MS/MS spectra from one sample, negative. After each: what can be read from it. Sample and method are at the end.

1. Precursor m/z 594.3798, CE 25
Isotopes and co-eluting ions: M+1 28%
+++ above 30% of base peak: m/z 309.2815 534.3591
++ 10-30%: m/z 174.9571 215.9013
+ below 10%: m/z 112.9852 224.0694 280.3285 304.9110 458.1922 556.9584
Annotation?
Lipid: LPC 20:1 (C28H56NO7P, [M+HCOO]-). Double-bond position and branching are not determined. Eluted at 175 s.
Peak formulas, by exact mass: 534.3591 C27H53NO7P- loss of C2H4O2; 309.2815 C20H37O2-; 224.0694 C7H15NO5P-

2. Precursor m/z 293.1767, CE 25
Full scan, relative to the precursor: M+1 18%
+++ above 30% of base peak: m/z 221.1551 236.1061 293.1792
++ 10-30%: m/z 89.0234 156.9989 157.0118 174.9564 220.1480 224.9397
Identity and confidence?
Likely formula C17H26O4 ([M-H]-, ion C17H25O4-). Estimated probability 0.96. Eluted at 183 s.
Peak formulas, by exact mass: 293.1792 C17H25O4- precursor; 236.1061 C13H16O4-•; 221.1551 C14H21O2- loss of C3H4O2; 220.1480 C14H20O2-•

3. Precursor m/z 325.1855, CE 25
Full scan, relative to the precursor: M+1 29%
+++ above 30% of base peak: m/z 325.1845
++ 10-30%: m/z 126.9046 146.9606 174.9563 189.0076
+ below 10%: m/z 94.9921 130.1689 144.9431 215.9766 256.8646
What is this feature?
No annotation. Eluted at 198 s.

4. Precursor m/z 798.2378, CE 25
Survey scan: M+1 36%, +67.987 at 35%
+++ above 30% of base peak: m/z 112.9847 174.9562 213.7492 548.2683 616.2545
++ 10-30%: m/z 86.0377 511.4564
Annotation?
Unknown. Eluted at 198 s.

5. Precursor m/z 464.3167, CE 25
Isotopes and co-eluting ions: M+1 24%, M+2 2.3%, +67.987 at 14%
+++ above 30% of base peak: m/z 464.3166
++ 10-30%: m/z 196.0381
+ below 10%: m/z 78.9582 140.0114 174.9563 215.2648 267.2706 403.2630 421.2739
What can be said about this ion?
Ion formula C23H47NO6P-; adduct and structure open. Estimated probability 1.00. Eluted at 203 s.
Peak formulas, by exact mass: 464.3166 C23H47NO6P- precursor; 403.2630 C21H40O5P- loss of C2H7NO; 267.2706 C18H35O-; 196.0381 C5H11NO5P-; 140.0114 C2H7NO4P-

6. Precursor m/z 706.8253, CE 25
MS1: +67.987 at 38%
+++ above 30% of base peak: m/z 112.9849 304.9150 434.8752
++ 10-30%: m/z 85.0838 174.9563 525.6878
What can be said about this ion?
Unknown. Eluted at 205 s.

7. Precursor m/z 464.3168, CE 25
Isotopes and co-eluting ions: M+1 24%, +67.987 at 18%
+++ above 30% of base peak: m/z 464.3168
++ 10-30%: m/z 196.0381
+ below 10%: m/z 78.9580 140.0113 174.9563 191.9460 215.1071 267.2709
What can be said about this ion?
Ion formula C23H47NO6P-; adduct and structure open. Likely class: Glycerophospholipids. Estimated probability 1.00. Eluted at 210 s.
Peak formulas, by exact mass: 464.3168 C23H47NO6P- precursor; 267.2709 C18H35O-; 196.0381 C5H11NO5P-; 140.0113 C2H7NO4P-

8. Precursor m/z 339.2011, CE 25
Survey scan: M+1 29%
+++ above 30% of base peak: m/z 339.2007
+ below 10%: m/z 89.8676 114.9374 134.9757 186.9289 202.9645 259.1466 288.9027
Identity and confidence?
No confident match or formula. Eluted at 221 s.

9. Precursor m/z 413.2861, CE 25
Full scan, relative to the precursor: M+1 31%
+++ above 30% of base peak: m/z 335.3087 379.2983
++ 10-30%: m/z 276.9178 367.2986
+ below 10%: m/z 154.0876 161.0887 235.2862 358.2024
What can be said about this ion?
Likely formula C22H42N2O3S ([M-H]-, ion C22H41N2O3S-). Likely class: Carboxylic acids and derivatives. Estimated probability 0.96. Eluted at 226 s.
Peak formulas, by exact mass: 379.2983 C22H39N2O3- loss of H2S; 367.2986 C21H39N2O3- loss of CH2S; 335.3087 C21H39N2O- loss of CH2O2S; 154.0876 C8H12NO2-

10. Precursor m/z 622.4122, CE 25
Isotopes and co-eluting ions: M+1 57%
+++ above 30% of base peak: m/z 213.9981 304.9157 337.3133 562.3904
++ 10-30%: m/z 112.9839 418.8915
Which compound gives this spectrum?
[M+HCOO]- of LPC 22:1, C30H60NO7P (rule-based lipid annotation). The chain is known only by its carbons and double bonds. Eluted at 251 s.
Peak formulas, by exact mass: 562.3904 C29H57NO7P- loss of C2H4O2

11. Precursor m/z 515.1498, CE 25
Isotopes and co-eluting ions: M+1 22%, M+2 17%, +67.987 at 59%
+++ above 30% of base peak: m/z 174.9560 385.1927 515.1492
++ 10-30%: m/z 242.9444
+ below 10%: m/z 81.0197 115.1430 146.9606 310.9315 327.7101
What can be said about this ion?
No annotation. Eluted at 257 s.

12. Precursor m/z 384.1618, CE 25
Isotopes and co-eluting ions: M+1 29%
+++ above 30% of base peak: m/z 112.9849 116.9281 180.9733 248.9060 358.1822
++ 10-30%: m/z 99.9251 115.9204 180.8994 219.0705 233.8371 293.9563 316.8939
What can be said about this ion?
Unassigned. Eluted at 258 s.

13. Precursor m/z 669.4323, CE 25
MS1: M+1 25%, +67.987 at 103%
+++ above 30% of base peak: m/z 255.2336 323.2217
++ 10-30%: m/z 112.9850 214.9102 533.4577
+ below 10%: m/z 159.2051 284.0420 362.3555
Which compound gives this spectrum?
Not annotated. Eluted at 258 s.

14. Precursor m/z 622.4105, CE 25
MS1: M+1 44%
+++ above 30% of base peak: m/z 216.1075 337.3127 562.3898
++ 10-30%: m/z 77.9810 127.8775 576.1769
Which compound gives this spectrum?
Level 3: LPC 22:1 | C30H60NO7P | [M+HCOO]-. Eluted at 259 s.
Peak formulas, by exact mass: 562.3898 C29H57NO7P- loss of C2H4O2; 337.3127 C22H41O2-

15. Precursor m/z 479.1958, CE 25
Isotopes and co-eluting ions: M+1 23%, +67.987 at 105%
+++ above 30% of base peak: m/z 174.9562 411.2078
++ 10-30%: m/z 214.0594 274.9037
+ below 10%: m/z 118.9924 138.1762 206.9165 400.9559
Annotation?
Unknown. Eluted at 268 s.

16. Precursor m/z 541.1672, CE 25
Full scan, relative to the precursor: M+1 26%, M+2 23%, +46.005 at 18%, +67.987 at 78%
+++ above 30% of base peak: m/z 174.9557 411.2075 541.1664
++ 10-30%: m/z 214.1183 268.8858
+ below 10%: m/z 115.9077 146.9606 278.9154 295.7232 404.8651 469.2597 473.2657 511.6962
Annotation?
Unknown. Eluted at 268 s.

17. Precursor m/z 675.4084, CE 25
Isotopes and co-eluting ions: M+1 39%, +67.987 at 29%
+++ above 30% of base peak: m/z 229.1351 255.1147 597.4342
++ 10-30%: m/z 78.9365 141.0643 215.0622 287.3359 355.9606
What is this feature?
No confident match or formula. Eluted at 268 s.

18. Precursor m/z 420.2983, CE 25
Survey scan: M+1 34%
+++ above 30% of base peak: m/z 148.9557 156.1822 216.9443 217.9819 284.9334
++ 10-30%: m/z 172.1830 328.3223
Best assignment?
No annotation. Eluted at 270 s.

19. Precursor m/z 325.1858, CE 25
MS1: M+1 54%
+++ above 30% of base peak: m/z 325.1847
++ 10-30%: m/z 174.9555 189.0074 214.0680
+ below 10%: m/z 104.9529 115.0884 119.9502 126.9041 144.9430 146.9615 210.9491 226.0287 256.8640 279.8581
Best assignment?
Unassigned. Eluted at 301 s.

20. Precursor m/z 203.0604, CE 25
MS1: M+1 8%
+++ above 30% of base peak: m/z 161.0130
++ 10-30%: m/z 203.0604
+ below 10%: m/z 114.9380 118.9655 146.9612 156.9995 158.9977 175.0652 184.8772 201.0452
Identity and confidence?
No confident match or formula. Eluted at 302 s.

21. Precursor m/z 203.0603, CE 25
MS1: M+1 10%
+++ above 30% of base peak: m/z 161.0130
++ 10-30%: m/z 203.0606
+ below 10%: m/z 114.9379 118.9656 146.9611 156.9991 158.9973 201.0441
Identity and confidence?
Unknown. Eluted at 316 s.

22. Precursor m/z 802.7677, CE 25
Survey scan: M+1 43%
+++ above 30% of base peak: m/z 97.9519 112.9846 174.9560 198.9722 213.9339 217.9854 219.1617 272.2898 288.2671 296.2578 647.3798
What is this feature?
Unassigned. Eluted at 316 s.

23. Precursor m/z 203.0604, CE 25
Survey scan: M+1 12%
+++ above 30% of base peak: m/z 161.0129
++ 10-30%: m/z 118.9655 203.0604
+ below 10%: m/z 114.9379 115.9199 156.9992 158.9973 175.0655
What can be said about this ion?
No annotation. Eluted at 338 s.

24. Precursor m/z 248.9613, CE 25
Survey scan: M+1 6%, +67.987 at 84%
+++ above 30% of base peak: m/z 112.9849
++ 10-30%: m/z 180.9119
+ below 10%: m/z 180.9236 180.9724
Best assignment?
Not annotated. Eluted at 349 s.

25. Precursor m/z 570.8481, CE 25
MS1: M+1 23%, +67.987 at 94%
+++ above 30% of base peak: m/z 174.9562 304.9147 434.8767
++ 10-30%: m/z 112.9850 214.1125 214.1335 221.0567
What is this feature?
No annotation. Eluted at 349 s.

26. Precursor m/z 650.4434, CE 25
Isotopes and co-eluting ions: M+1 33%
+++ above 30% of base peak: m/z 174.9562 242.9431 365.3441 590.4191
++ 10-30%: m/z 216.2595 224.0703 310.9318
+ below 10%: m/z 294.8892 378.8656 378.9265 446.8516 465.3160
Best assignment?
Fragments are those of a lysophosphatidylcholine. Mass fits LPC 24:1, C32H64NO7P, as [M+HCOO]-. Double-bond position and branching are not determined. Eluted at 365 s.
Peak formulas, by exact mass: 590.4191 C31H61NO7P- loss of C2H4O2; 365.3441 C24H45O2-; 224.0703 C7H15NO5P-

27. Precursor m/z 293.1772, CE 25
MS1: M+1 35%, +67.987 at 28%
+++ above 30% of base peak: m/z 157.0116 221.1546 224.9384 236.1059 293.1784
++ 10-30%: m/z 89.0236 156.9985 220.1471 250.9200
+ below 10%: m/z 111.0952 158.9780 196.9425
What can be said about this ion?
Likely formula C17H26O4 ([M-H]-, ion C17H25O4-). Estimated probability 0.94. Eluted at 371 s.
Peak formulas, by exact mass: 293.1784 C17H25O4- precursor; 236.1059 C13H16O4-•; 221.1546 C14H21O2- loss of C3H4O2; 220.1471 C14H20O2-•

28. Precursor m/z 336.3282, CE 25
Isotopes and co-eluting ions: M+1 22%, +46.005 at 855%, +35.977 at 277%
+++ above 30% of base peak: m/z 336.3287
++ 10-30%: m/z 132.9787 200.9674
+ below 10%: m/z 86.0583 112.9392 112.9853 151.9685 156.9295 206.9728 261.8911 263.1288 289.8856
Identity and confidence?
No confident match or formula. Eluted at 373 s.

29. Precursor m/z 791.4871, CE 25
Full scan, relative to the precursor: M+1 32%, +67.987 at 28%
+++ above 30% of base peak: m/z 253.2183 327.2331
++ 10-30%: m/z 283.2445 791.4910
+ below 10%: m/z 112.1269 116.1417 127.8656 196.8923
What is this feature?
Likely formula C44H73O10P ([M-H]-, ion C44H72O10P-). Estimated probability 0.98. Eluted at 374 s.
Peak formulas, by exact mass: 791.4910 C44H72O10P- precursor; 327.2331 C22H31O2-; 283.2445 C21H31-; 253.2183 C16H29O2-

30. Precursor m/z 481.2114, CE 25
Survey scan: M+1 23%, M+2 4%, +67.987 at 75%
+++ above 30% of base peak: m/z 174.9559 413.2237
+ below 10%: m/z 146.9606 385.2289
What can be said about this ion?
Unassigned. Eluted at 378 s.

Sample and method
Source: Homo sapiens
Mass spectrometer: ABI Sciex 6600 TripleTOF
Preparation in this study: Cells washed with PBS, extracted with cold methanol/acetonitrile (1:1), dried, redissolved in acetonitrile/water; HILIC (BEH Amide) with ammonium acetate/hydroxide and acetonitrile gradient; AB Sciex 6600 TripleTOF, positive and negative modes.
Genotype: circLARP2 knockout
Material: Cultured cells
Strain: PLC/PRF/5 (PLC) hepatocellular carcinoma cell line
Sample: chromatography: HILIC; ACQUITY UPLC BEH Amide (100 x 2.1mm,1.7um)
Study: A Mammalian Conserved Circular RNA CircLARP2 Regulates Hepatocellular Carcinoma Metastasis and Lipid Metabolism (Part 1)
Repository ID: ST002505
